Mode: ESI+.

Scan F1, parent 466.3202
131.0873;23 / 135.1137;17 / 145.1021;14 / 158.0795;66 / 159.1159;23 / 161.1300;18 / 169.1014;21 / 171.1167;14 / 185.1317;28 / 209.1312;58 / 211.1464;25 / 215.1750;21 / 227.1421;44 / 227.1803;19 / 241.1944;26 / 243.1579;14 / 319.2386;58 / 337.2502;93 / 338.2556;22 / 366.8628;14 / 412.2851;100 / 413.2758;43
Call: glycocholic acid, CC(CCC(=O)NCC(=O)O)C1CCC2C3C(O)CC4CC(O)CCC4(C)C3CC(O)C12C or a close isomer (C26H43NO6, [M+H]+). Retention 4.7 min.
Peak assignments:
131.0873 = C10H11+
145.1021 = C11H13+
158.0795 = C7H12NO3+
159.1159 = C12H15+
169.1014 = C13H13+
171.1167 = C13H15+
185.1317 = C14H17+
209.1312 = C16H17+
211.1464 = C16H19+
227.1421 = C16H19O+
227.1803 = C17H23+
241.1944 = C18H25+
243.1579 = C13H23O4+
319.2386 = C24H31+
337.2502 = C24H33O+
412.2851 = C26H38NO3+ (loss of 3 H2O)
Possible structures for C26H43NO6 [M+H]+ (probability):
glycocholic acid, CC(CCC(=O)NCC(=O)O)C1CCC2C3C(O)CC4CC(O)CCC4(C)C3CC(O)C12C: 0.46
CC(CCC(=O)NCC(=O)O)C1CCC2C3(O)CCC4CC(O)CCC4(C)C3CC(O)C12C: 0.07
glycohyocholic acid, CC(CCC(=O)NCC(=O)O)C1CCC2C3C(O)C(O)C4CC(O)CCC4(C)C3CCC12C: 0.04
something else: 0.43

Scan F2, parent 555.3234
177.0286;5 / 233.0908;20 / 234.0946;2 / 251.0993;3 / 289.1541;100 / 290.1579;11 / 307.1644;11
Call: The ion is C24H54NaO8P2+. Retention 6.2 min.
Peak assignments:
177.0286 = C4H11NaO4P+
233.0908 = C8H19NaO4P+

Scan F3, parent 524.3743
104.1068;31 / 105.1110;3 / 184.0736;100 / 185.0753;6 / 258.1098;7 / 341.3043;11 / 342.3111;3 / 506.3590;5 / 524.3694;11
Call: The ion is C26H55NO7P+. Likely class: Glycerophospholipids. Retention 6.8 min.
Peak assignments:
104.1068 = C5H14NO+
341.3043 = C21H41O3+
506.3590 = C26H53NO6P+ (loss of H2O)
524.3694 = C26H55NO7P+ precursor

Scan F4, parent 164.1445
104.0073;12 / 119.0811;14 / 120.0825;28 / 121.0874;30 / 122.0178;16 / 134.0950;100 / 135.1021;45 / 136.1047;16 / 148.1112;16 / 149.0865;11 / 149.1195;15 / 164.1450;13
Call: Ion C11H18N+, likely [M+H]+ of C11H17N; structure open. Retention 6.9 min.
Peak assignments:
120.0825 = C8H10N+ (loss of C3H8)
134.0950 = C9H12N+ (loss of C2H6)
148.1112 = C10H14N+ (loss of CH4)
164.1450 = C11H18N+ precursor

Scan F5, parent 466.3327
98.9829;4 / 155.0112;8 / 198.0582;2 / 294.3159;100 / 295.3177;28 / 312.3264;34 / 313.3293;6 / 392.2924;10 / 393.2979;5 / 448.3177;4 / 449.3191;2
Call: Ion C23H49NO6P+, likely [M+H]+ of C23H48NO6P; structure open. Likely class: Glycerophospholipids. Retention 6.9 min.
Peak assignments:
98.9829 = H4O4P+
294.3159 = C20H40N+
312.3264 = C20H42NO+
392.2924 = C20H43NO4P+ (loss of C3H6O2)
448.3177 = C23H47NO5P+ (loss of H2O)
Possible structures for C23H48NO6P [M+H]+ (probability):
CCCCCCCCC=CCCCCCCCCNCCOP(=O)(O)OCC(O)CO (in silico): 0.09
something else: 0.91

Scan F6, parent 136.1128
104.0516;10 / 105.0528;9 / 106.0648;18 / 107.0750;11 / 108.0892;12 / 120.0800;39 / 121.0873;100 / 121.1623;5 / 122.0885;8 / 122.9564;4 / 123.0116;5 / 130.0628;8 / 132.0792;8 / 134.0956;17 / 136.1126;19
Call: The ion is C9H14N+. Retention 7.6 min.
Peak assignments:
106.0648 = C7H8N+ (loss of C2H6)
120.0800 = C8H10N+ (loss of CH4)
136.1126 = C9H14N+ precursor

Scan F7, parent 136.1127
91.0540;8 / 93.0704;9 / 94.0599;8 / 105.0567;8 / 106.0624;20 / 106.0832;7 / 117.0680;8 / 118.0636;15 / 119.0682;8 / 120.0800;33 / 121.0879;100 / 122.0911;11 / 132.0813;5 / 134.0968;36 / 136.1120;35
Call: The ion is C9H14N+. Likely class: Pyridines and derivatives. Retention 8.2 min.
Peak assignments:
91.0540 = C7H7+ (loss of C2H7N)
93.0704 = C7H9+ (loss of C2H5N)
120.0800 = C8H10N+ (loss of CH4)
136.1120 = C9H14N+ precursor

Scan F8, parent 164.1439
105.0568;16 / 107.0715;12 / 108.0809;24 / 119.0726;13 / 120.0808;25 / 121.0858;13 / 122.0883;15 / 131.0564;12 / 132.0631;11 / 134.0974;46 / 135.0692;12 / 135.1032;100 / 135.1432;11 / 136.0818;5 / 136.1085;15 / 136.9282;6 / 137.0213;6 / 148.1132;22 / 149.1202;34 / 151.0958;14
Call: Ion C11H18N+, likely [M+H]+ of C11H17N; structure open. Retention 8.3 min.
Peak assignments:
108.0809 = C7H10N+ (loss of C4H8)
120.0808 = C8H10N+ (loss of C3H8)
134.0974 = C9H12N+ (loss of C2H6)
148.1132 = C10H14N+ (loss of CH4)

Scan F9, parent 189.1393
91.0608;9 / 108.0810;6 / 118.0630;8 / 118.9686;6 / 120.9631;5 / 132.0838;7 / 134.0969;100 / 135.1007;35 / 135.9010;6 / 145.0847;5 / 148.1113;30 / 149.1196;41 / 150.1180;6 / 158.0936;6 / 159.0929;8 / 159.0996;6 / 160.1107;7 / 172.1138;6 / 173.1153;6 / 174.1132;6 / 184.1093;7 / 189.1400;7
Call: The ion is C12H17N2+. Retention 11.3 min.
Peak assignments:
108.0810 = C7H10N+ (loss of C5H7N)
134.0969 = C9H12N+ (loss of C3H5N)
148.1113 = C10H14N+ (loss of C2H3N)
159.0929 = C10H11N2+ (loss of C2H6)
160.1107 = C11H14N+ (loss of CH3N)
172.1138 = C12H14N+ (loss of NH3)
189.1400 = C12H17N2+ precursor

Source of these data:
Organism or sample type: Acropora yongei
Instrument: maXis
Extract: 70% methanol
Material: coral tissue extract
Method: C18 UPLC, positive ESI, maXis Q-TOF
Dataset: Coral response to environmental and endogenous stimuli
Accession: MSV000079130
